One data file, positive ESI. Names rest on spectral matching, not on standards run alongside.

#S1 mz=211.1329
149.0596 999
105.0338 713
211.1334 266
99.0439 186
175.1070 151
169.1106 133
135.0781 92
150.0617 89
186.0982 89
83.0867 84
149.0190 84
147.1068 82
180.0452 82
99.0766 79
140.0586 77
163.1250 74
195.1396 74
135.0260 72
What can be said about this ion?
Ion formula C12H19O3+; adduct and structure open. Retention time: 2.1 min.
Assigned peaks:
  99.0439 C5H7O2+ (loss of C7H12O)
  105.0338 C7H5O+ (loss of C5H14O2)
  149.0596 C9H9O2+ (loss of C3H10O)
  211.1334 C12H19O3+ precursor

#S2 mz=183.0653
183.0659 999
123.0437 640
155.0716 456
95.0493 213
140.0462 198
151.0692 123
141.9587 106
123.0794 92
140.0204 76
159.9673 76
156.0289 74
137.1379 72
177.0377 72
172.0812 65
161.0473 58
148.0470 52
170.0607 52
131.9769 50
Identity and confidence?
C9H11O4+; most likely C9H10O4 as [M+H]+. No structure assigned. Retention time: 2.5 min.
Structure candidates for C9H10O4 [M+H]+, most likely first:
  Syringaldehyde, COc1cc(C=O)cc(OC)c1O (0.36)
  2-hydroxy-4,6-dimethoxybenzaldehyde, COc1cc(O)c(C=O)c(OC)c1 (0.08)
  methyl 3,9-dioxatricyclo[6.1.0.02,4]non-5-ene-6-carboxylate, COC(=O)C1=CC2OC2C2OC2C1 (0.05)
  not listed (0.51)
Assigned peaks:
  95.0493 C6H7O+ (loss of C3H4O3)
  123.0437 C7H7O2+ (loss of C2H4O2)
  140.0462 C7H8O3+•
  183.0659 C9H11O4+ precursor

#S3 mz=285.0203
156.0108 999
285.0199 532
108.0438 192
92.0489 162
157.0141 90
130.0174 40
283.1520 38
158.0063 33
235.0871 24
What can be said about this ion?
Neutral formula C10H9ClN4O2S ([M+H]+); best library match Sulfachloropyridazine, SMILES Nc1ccc(S(=O)(=O)Nc2ccc(Cl)nn2)cc1. Alternative with the same formula: Sulfaclozine (Nc1ccc(S(=O)(=O)Nc2cncc(Cl)n2)cc1). (Benzenoids > Benzene and substituted derivatives). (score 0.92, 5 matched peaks). Retention time: 2.6 min.
Assigned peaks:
  92.0489 C6H6N+ (loss of C4H4ClN3O2S)
  108.0438 C6H6NO+ (loss of C4H4ClN3OS)
  130.0174 C4H5ClN3+ (loss of C6H5NO2S)
  156.0108 C6H6NO2S+ (loss of C4H4ClN3)
  285.0199 C10H10ClN4O2S+ precursor

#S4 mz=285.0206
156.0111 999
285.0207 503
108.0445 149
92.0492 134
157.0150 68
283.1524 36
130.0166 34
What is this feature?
C10H9ClN4O2S, seen as [M+H]+. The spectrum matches Sulfachloropyridazine, Nc1ccc(S(=O)(=O)Nc2ccc(Cl)nn2)cc1 (MSI level 2). Alternative with the same formula: Sulfaclozine (Nc1ccc(S(=O)(=O)Nc2cncc(Cl)n2)cc1). Compound class: Benzenoids > Benzene and substituted derivatives. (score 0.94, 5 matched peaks). Retention time: 2.6 min.
Assigned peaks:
  92.0492 C6H6N+ (loss of C4H4ClN3O2S)
  108.0445 C6H6NO+ (loss of C4H4ClN3OS)
  130.0166 C4H5ClN3+ (loss of C6H5NO2S)
  156.0111 C6H6NO2S+ (loss of C4H4ClN3)
  285.0207 C10H10ClN4O2S+ precursor

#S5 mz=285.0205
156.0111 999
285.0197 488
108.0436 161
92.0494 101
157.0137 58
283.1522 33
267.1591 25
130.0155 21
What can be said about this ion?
[M+H]+ of Sulfachloropyridazine (C10H9ClN4O2S); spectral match. Nc1ccc(S(=O)(=O)Nc2ccc(Cl)nn2)cc1 Alternative with the same formula: Sulfaclozine (Nc1ccc(S(=O)(=O)Nc2cncc(Cl)n2)cc1). Class: Benzenoids / Benzene and substituted derivatives. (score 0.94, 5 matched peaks). Retention time: 2.6 min.
Assigned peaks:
  92.0494 C6H6N+ (loss of C4H4ClN3O2S)
  108.0436 C6H6NO+ (loss of C4H4ClN3OS)
  130.0155 C4H5ClN3+ (loss of C6H5NO2S)
  156.0111 C6H6NO2S+ (loss of C4H4ClN3)
  285.0197 C10H10ClN4O2S+ precursor

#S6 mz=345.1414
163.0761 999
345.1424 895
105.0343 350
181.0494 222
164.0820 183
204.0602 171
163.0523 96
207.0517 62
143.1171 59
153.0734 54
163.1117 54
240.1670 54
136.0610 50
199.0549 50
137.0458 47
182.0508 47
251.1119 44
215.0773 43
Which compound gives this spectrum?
Ion formula C16H22N2NaO5+; adduct and structure open. Another ion of the same compound would help confirm this. Retention time: 2.6 min.
Assigned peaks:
  105.0343 C7H5O+
  136.0610 C4H10NO4+
  143.1171 C7H15N2O+
  163.0761 C10H11O2+ (loss of C6H11N2NaO3)
  163.1117 C11H15O+ (loss of C5H7N2NaO4)
  181.0494 C9H9O4+ (loss of C7H13N2NaO)
  345.1424 C16H22N2NaO5+ precursor

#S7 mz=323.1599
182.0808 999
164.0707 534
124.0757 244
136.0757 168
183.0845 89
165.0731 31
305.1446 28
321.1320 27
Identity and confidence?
Tentative composition C16H23N2O5+. Retention time: 2.6 min.
Assigned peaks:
  124.0757 C7H10NO+ (loss of C9H13NO4)
  136.0757 C8H10NO+ (loss of C8H13NO4)
  164.0707 C9H10NO2+ (loss of C7H13NO3)
  182.0808 C9H12NO3+ (loss of C7H11NO2)

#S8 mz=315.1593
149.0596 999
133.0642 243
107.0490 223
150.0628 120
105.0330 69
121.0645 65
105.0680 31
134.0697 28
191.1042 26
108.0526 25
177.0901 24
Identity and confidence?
Ion formula C19H23O4+; adduct and structure open. Likely class: Diarylheptanoids. Retention time: 3.1 min.
Assigned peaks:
  105.0330 C7H5O+
  107.0490 C7H7O+
  121.0645 C8H9O+ (loss of C11H14O3)
  133.0642 C9H9O+ (loss of C10H14O3)
  149.0596 C9H9O2+ (loss of C10H14O2)

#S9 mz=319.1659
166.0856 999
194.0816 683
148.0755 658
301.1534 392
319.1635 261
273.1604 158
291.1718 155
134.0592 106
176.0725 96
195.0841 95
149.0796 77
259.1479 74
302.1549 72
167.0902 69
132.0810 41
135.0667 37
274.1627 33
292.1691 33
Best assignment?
C17H23N2O4+; most likely C17H22N2O4 as [M+H]+. No structure assigned. Retention time: 3.2 min.
Assigned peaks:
  132.0810 C9H10N+ (loss of C8H13NO4)
  134.0592 C8H8NO+ (loss of C9H15NO3)
  148.0755 C9H10NO+ (loss of C8H13NO3)
  166.0856 C9H12NO2+ (loss of C8H11NO2)
  194.0816 C10H12NO3+ (loss of C7H11NO)
  273.1604 C16H21N2O2+ (loss of CH2O2)
  301.1534 C17H21N2O3+ (loss of H2O)
  319.1635 C17H23N2O4+ precursor

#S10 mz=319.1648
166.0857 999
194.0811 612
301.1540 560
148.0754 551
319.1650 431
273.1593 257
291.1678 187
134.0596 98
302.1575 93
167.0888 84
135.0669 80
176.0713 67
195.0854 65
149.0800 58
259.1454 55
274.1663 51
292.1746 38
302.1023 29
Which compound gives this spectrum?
Ion formula C17H23N2O4+; adduct and structure open. Retention time: 3.2 min.
Assigned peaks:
  134.0596 C8H8NO+ (loss of C9H15NO3)
  148.0754 C9H10NO+ (loss of C8H13NO3)
  166.0857 C9H12NO2+ (loss of C8H11NO2)
  176.0713 C10H10NO2+ (loss of C7H13NO2)
  194.0811 C10H12NO3+ (loss of C7H11NO)
  273.1593 C16H21N2O2+ (loss of CH2O2)
  301.1540 C17H21N2O3+ (loss of H2O)
  319.1650 C17H23N2O4+ precursor

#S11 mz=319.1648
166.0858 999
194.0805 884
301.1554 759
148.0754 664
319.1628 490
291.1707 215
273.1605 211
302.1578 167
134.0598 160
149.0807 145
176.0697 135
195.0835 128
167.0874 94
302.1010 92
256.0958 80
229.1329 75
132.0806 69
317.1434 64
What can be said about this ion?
Ion formula C17H23N2O4+; adduct and structure open. Retention time: 3.3 min.
Assigned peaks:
  132.0806 C9H10N+ (loss of C8H13NO4)
  134.0598 C8H8NO+ (loss of C9H15NO3)
  148.0754 C9H10NO+ (loss of C8H13NO3)
  166.0858 C9H12NO2+ (loss of C8H11NO2)
  176.0697 C10H10NO2+ (loss of C7H13NO2)
  194.0805 C10H12NO3+ (loss of C7H11NO)
  229.1329 C14H17N2O+ (loss of C3H6O3)
  256.0958 C15H14NO3+ (loss of C2H9NO)
  273.1605 C16H21N2O2+ (loss of CH2O2)
  291.1707 C16H23N2O3+ (loss of CO)
  301.1554 C17H21N2O3+ (loss of H2O)
  319.1628 C17H23N2O4+ precursor

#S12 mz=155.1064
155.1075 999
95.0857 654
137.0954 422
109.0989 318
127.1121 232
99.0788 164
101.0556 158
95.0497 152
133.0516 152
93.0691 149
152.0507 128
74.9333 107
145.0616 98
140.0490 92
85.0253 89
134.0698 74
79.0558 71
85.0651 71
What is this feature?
Ion formula C9H15O2+; adduct and structure open. Retention time: 3.6 min.
Structure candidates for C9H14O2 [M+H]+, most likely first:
  5-pentyl-3H-furan-2-one, CCCCCC1=CCC(=O)O1 (0.21)
  5-methyl-1-oxaspiro[3.5]nonan-2-one, CC1CCCCC12CC(=O)O2 (0.06)
  not listed (0.73)
Assigned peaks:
  85.0651 C5H9O+ (loss of C4H6O)
  93.0691 C7H9+ (loss of C2H6O2)
  95.0497 C6H7O+ (loss of C3H8O)
  95.0857 C7H11+ (loss of C2H4O2)
  127.1121 C8H15O+ (loss of CO)
  137.0954 C9H13O+ (loss of H2O)
  155.1075 C9H15O2+ precursor

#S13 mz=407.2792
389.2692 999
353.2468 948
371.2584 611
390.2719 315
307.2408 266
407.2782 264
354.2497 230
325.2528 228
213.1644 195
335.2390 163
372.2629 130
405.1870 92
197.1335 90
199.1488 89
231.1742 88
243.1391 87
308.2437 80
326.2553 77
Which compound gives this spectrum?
Formula C24H38O5, ion [M+H]+. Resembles 3-alpha-7-beta-12-keto (CC(CCC(=O)O)C1CCC2C3C(O)CC4CC(O)CCC4(C)C3CC(=O)C12C) but not peak for peak; possibly an isomer. (Steroids and steroid derivatives). Retention time: 3.8 min.
Assigned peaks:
  199.1488 C15H19+
  213.1644 C16H21+ (loss of C8H18O5)
  231.1742 C16H23O+ (loss of C8H16O4)
  307.2408 C23H31+ (loss of CH8O5)
  325.2528 C23H33O+ (loss of CH6O4)
  353.2468 C24H33O2+ (loss of 3 H2O)
  371.2584 C24H35O3+ (loss of 2 H2O)
  389.2692 C24H37O4+ (loss of H2O)
  407.2782 C24H39O5+ precursor

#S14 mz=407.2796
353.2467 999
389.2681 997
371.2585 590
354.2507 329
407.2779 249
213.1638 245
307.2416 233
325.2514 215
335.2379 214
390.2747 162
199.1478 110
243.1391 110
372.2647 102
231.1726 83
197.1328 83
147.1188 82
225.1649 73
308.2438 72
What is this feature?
C24H38O5, [M+H]+: 3-alpha-7-beta-12-keto or an isomer (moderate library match). CC(CCC(=O)O)C1CCC2C3C(O)CC4CC(O)CCC4(C)C3CC(=O)C12C Could also be 7-Ketodeoxycholic acid (CC(CCC(=O)O)C1CCC2C3C(=O)CC4CC(O)CCC4(C)C3CC(O)C12C). (Lipids and lipid-like molecules > Steroids and steroid derivatives). Retention time: 3.8 min.
Assigned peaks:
  197.1328 C15H17+
  199.1478 C15H19+
  213.1638 C16H21+ (loss of C8H18O5)
  307.2416 C23H31+ (loss of CH8O5)
  325.2514 C23H33O+ (loss of CH6O4)
  335.2379 C24H31O+ (loss of H8O4)
  353.2467 C24H33O2+ (loss of 3 H2O)
  371.2585 C24H35O3+ (loss of 2 H2O)
  389.2681 C24H37O4+ (loss of H2O)
  407.2779 C24H39O5+ precursor

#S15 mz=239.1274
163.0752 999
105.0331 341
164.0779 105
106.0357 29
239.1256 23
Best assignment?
C13H19O4+; most likely C13H18O4 as [M+H]+. No structure assigned. Likely class: Benzene and substituted derivatives. Retention time: 3.8 min.
Structure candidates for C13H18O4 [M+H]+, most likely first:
  1-(2-hydroxypropoxy)propan-2-yl benzoate, CC(O)COCC(C)OC(=O)c1ccccc1 (0.30)
  3-(3-hydroxypropoxy)propyl benzoate, O=C(OCCCOCCCO)c1ccccc1 (0.12)
  2-(2-hydroxypropoxy)propyl benzoate, CC(O)COC(C)COC(=O)c1ccccc1 (0.06)
  1-(1-hydroxypropan-2-yloxy)propan-2-yl benzoate, CC(CO)OCC(C)OC(=O)c1ccccc1 (0.06)
  2-(1-hydroxypropan-2-yloxy)propyl benzoate, CC(CO)OC(C)COC(=O)c1ccccc1 (0.03)
  not listed (0.43)
Assigned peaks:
  105.0331 C7H5O+ (loss of C6H14O3)
  163.0752 C10H11O2+ (loss of C3H8O2)
  239.1256 C13H19O4+ precursor

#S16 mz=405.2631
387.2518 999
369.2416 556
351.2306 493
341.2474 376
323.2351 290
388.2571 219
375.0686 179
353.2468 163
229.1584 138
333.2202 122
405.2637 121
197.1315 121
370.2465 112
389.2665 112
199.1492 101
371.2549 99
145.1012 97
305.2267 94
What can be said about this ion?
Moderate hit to 3a-7,12-diketo-cholanic-acid, CC(CCC(=O)O)C1CCC2C3C(=O)CC4CC(O)CCC4(C)C3CC(=O)C12C; C24H36O5 as [M+H]+. The formula is firmer than the structure. Belongs to Steroids and steroid derivatives. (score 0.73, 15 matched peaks). Retention time: 3.8 min.
Assigned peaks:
  197.1315 C15H17+
  305.2267 C23H29+ (loss of CH8O5)
  323.2351 C23H31O+ (loss of CH6O4)
  333.2202 C24H29O+ (loss of H8O4)
  341.2474 C23H33O2+ (loss of CH2O2 + H2O)
  351.2306 C24H31O2+ (loss of 3 H2O)
  369.2416 C24H33O3+ (loss of 2 H2O)
  387.2518 C24H35O4+ (loss of H2O)
  405.2637 C24H37O5+ precursor

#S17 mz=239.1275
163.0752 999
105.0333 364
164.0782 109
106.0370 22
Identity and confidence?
C13H19O4+; most likely C13H18O4 as [M+H]+. No structure assigned. Likely class: Benzene and substituted derivatives. Retention time: 3.9 min.
Structure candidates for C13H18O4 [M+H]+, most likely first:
  1-(2-hydroxypropoxy)propan-2-yl benzoate, CC(O)COCC(C)OC(=O)c1ccccc1 (0.30)
  3-(3-hydroxypropoxy)propyl benzoate, O=C(OCCCOCCCO)c1ccccc1 (0.12)
  2-(2-hydroxypropoxy)propyl benzoate, CC(O)COC(C)COC(=O)c1ccccc1 (0.06)
  1-(1-hydroxypropan-2-yloxy)propan-2-yl benzoate, CC(CO)OCC(C)OC(=O)c1ccccc1 (0.06)
  2-(1-hydroxypropan-2-yloxy)propyl benzoate, CC(CO)OC(C)COC(=O)c1ccccc1 (0.03)
  not listed (0.43)
Assigned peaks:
  105.0333 C7H5O+ (loss of C6H14O3)
  163.0752 C10H11O2+ (loss of C3H8O2)

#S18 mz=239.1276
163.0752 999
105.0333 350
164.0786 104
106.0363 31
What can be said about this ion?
C13H19O4+; most likely C13H18O4 as [M+H]+. No structure assigned. Likely class: Benzene and substituted derivatives. Retention time: 3.9 min.
Structure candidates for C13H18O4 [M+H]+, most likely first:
  1-(2-hydroxypropoxy)propan-2-yl benzoate, CC(O)COCC(C)OC(=O)c1ccccc1 (0.30)
  3-(3-hydroxypropoxy)propyl benzoate, O=C(OCCCOCCCO)c1ccccc1 (0.12)
  2-(2-hydroxypropoxy)propyl benzoate, CC(O)COC(C)COC(=O)c1ccccc1 (0.06)
  1-(1-hydroxypropan-2-yloxy)propan-2-yl benzoate, CC(CO)OCC(C)OC(=O)c1ccccc1 (0.06)
  2-(1-hydroxypropan-2-yloxy)propyl benzoate, CC(CO)OC(C)COC(=O)c1ccccc1 (0.03)
  not listed (0.43)
Assigned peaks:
  105.0333 C7H5O+ (loss of C6H14O3)
  163.0752 C10H11O2+ (loss of C3H8O2)

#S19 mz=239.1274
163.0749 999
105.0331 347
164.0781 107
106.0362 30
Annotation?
C13H19O4+; most likely C13H18O4 as [M+H]+. No structure assigned. Likely class: Benzene and substituted derivatives. Retention time: 3.9 min.
Structure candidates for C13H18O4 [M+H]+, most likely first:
  1-(2-hydroxypropoxy)propan-2-yl benzoate, CC(O)COCC(C)OC(=O)c1ccccc1 (0.30)
  3-(3-hydroxypropoxy)propyl benzoate, O=C(OCCCOCCCO)c1ccccc1 (0.12)
  2-(2-hydroxypropoxy)propyl benzoate, CC(O)COC(C)COC(=O)c1ccccc1 (0.06)
  1-(1-hydroxypropan-2-yloxy)propan-2-yl benzoate, CC(CO)OCC(C)OC(=O)c1ccccc1 (0.06)
  2-(1-hydroxypropan-2-yloxy)propyl benzoate, CC(CO)OC(C)COC(=O)c1ccccc1 (0.03)
  not listed (0.43)
Assigned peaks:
  105.0331 C7H5O+ (loss of C6H14O3)
  163.0749 C10H11O2+ (loss of C3H8O2)

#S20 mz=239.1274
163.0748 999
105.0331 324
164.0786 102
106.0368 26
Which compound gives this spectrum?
C13H19O4+; most likely C13H18O4 as [M+H]+. No structure assigned. Likely class: Benzene and substituted derivatives. Retention time: 3.9 min.
Structure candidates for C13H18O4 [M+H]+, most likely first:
  1-(2-hydroxypropoxy)propan-2-yl benzoate, CC(O)COCC(C)OC(=O)c1ccccc1 (0.30)
  3-(3-hydroxypropoxy)propyl benzoate, O=C(OCCCOCCCO)c1ccccc1 (0.12)
  2-(2-hydroxypropoxy)propyl benzoate, CC(O)COC(C)COC(=O)c1ccccc1 (0.06)
  1-(1-hydroxypropan-2-yloxy)propan-2-yl benzoate, CC(CO)OCC(C)OC(=O)c1ccccc1 (0.06)
  2-(1-hydroxypropan-2-yloxy)propyl benzoate, CC(CO)OC(C)COC(=O)c1ccccc1 (0.03)
  not listed (0.43)
Assigned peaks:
  105.0331 C7H5O+ (loss of C6H14O3)
  163.0748 C10H11O2+ (loss of C3H8O2)

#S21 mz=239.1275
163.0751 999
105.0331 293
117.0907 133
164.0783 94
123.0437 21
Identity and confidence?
C13H19O4+; most likely C13H18O4 as [M+H]+. No structure assigned. Likely class: Benzene and substituted derivatives. Retention time: 4.0 min.
Structure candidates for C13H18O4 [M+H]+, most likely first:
  1-(2-hydroxypropoxy)propan-2-yl benzoate, CC(O)COCC(C)OC(=O)c1ccccc1 (0.30)
  3-(3-hydroxypropoxy)propyl benzoate, O=C(OCCCOCCCO)c1ccccc1 (0.12)
  2-(2-hydroxypropoxy)propyl benzoate, CC(O)COC(C)COC(=O)c1ccccc1 (0.06)
  1-(1-hydroxypropan-2-yloxy)propan-2-yl benzoate, CC(CO)OCC(C)OC(=O)c1ccccc1 (0.06)
  2-(1-hydroxypropan-2-yloxy)propyl benzoate, CC(CO)OC(C)COC(=O)c1ccccc1 (0.03)
  not listed (0.43)
Assigned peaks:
  105.0331 C7H5O+ (loss of C6H14O3)
  117.0907 C6H13O2+ (loss of C7H6O2)
  163.0751 C10H11O2+ (loss of C3H8O2)

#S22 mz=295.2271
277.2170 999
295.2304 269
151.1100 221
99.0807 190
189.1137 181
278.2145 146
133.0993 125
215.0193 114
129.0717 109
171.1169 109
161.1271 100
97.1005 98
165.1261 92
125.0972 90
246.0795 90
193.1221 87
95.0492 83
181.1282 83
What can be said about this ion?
Ion formula C18H31O3+; adduct and structure open. Retention time: 4.0 min.
Structure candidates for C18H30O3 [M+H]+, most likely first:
  8-(5-hexylfuran-2-yl)octanoic acid, CCCCCCc1ccc(CCCCCCCC(=O)O)o1 (0.10)
  5-pentyl-2-furannonanoic acid, CCCCCc1ccc(CCCCCCCCC(=O)O)o1 (0.04)
  not listed (0.86)
Assigned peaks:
  95.0492 C6H7O+
  97.1005 C7H13+ (loss of C11H18O3)
  99.0807 C6H11O+ (loss of C12H20O2)
  193.1221 C12H17O2+ (loss of C6H14O)
  277.2170 C18H29O2+ (loss of H2O)

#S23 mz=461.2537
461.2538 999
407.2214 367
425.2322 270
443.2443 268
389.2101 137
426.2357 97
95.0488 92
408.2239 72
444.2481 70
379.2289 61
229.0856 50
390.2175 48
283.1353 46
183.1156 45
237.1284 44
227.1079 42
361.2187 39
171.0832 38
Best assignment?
C26H37O7+; most likely C26H36O7 as [M+H]+. No structure assigned. Retention time: 4.1 min.
Assigned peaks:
  95.0488 C6H7O+
  183.1156 C14H15+
  229.0856 C14H13O3+
  389.2101 C26H29O3+ (loss of H8O4)
  390.2175 C26H30O3+•
  407.2214 C26H31O4+ (loss of 3 H2O)
  425.2322 C26H33O5+ (loss of 2 H2O)
  461.2538 C26H37O7+ precursor

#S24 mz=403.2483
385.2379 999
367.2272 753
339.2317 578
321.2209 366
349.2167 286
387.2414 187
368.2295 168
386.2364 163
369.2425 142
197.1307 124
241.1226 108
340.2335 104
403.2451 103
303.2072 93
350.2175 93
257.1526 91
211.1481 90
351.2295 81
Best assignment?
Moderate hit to Dehydrocholic acid, C12C(=O)CC3CC(=O)CCC3(C)C1CC(=O)C1(C)C(C(C)CCC(=O)O)CCC21; C24H34O5 as [M+H]+. The formula is firmer than the structure. Class: Lipids and lipid-like molecules > Steroids and steroid derivatives. Retention time: 4.1 min.
Assigned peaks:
  211.1481 C16H19+ (loss of C8H16O5)
  241.1226 C16H17O2+ (loss of C8H18O3)
  257.1526 C17H21O2+ (loss of C7H14O3)
  321.2209 C23H29O+ (loss of CH6O4)
  339.2317 C23H31O2+ (loss of CH2O2 + H2O)
  349.2167 C24H29O2+ (loss of 3 H2O)
  367.2272 C24H31O3+ (loss of 2 H2O)
  385.2379 C24H33O4+ (loss of H2O)
  403.2451 C24H35O5+ precursor

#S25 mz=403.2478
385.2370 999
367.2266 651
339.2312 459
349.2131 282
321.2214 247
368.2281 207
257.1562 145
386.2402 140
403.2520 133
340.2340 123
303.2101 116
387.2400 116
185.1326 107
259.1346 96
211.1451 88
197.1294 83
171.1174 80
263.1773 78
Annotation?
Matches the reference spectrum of Dehydrocholic acid. Formula C24H34O5, ion [M+H]+, structure CC(CCC(=O)O)C1CCC2C3C(=O)CC4CC(=O)CCC4(C)C3CC(=O)C12C. Regioisomers cannot be ruled out by MS2. Compound class: Steroids and steroid derivatives. Retention time: 4.1 min.
Assigned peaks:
  171.1174 C13H15+
  185.1326 C14H17+
  303.2101 C23H27+ (loss of CH8O5)
  321.2214 C23H29O+ (loss of CH6O4)
  339.2312 C23H31O2+ (loss of CH2O2 + H2O)
  367.2266 C24H31O3+ (loss of 2 H2O)
  385.2370 C24H33O4+ (loss of H2O)
  403.2520 C24H35O5+ precursor

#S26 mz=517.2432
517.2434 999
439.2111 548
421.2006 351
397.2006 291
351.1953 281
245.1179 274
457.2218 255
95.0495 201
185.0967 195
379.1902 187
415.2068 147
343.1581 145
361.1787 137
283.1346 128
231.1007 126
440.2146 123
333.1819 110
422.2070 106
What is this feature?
C28H37O9+; most likely C28H36O9 as [M+H]+. No structure assigned. Retention time: 4.2 min.
Assigned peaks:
  95.0495 C6H7O+
  185.0967 C13H13O+
  231.1007 C14H15O3+
  245.1179 C15H17O3+
  351.1953 C23H27O3+ (loss of C5H10O6)
  379.1902 C24H27O4+ (loss of C4H10O5)
  397.2006 C24H29O5+ (loss of C4H8O4)
  421.2006 C26H29O5+ (loss of C2H8O4)
  422.2070 C26H30O5+•
  439.2111 C26H31O6+ (loss of C2H6O3)
  457.2218 C26H33O7+ (loss of C2H4O2)
  517.2434 C28H37O9+ precursor

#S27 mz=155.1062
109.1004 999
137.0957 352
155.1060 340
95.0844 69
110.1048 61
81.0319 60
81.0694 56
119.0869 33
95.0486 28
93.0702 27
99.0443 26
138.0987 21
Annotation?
C9H15O2+; most likely C9H14O2 as [M+H]+. No structure assigned. Retention time: 4.2 min.
Structure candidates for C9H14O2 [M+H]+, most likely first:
  2-nonen-4-olide, CCCCCC1C=CC(=O)O1 (0.43)
  2-butan-2-yl-2,3-dihydropyran-6-one, CCC(C)C1CC=CC(=O)O1 (0.05)
  2-butyl-3-methyl-2H-furan-5-one, CCCCC1OC(=O)C=C1C (0.03)
  not listed (0.49)
Assigned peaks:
  81.0694 C6H9+ (loss of C3H6O2)
  109.1004 C8H13+ (loss of CH2O2)
  137.0957 C9H13O+ (loss of H2O)
  155.1060 C9H15O2+ precursor

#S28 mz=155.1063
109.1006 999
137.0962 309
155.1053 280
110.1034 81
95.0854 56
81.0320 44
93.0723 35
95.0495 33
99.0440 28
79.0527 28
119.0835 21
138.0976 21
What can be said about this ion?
C9H15O2+; most likely C9H14O2 as [M+H]+. No structure assigned. Retention time: 4.2 min.
Structure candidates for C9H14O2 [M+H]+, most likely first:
  2-nonen-4-olide, CCCCCC1C=CC(=O)O1 (0.43)
  2-butan-2-yl-2,3-dihydropyran-6-one, CCC(C)C1CC=CC(=O)O1 (0.05)
  2-butyl-3-methyl-2H-furan-5-one, CCCCC1OC(=O)C=C1C (0.03)
  not listed (0.49)
Assigned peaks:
  95.0854 C7H11+ (loss of C2H4O2)
  109.1006 C8H13+ (loss of CH2O2)
  137.0962 C9H13O+ (loss of H2O)
  155.1053 C9H15O2+ precursor

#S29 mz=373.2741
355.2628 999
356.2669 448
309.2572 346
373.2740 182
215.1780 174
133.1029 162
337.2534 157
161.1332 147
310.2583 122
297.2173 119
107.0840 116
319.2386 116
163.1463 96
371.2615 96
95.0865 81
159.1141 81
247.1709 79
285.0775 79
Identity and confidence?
Ion formula C24H37O3+; adduct and structure open. Likely class: Steroids and steroid derivatives. Retention time: 4.2 min.
Assigned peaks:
  161.1332 C12H17+
  309.2572 C23H33+ (loss of CH2O2 + H2O)
  337.2534 C24H33O+ (loss of 2 H2O)
  355.2628 C24H35O2+ (loss of H2O)
  373.2740 C24H37O3+ precursor

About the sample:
Species: Homo sapiens
Acquired on: maXis
Material: feces
Project: Danone fermentation study
MassIVE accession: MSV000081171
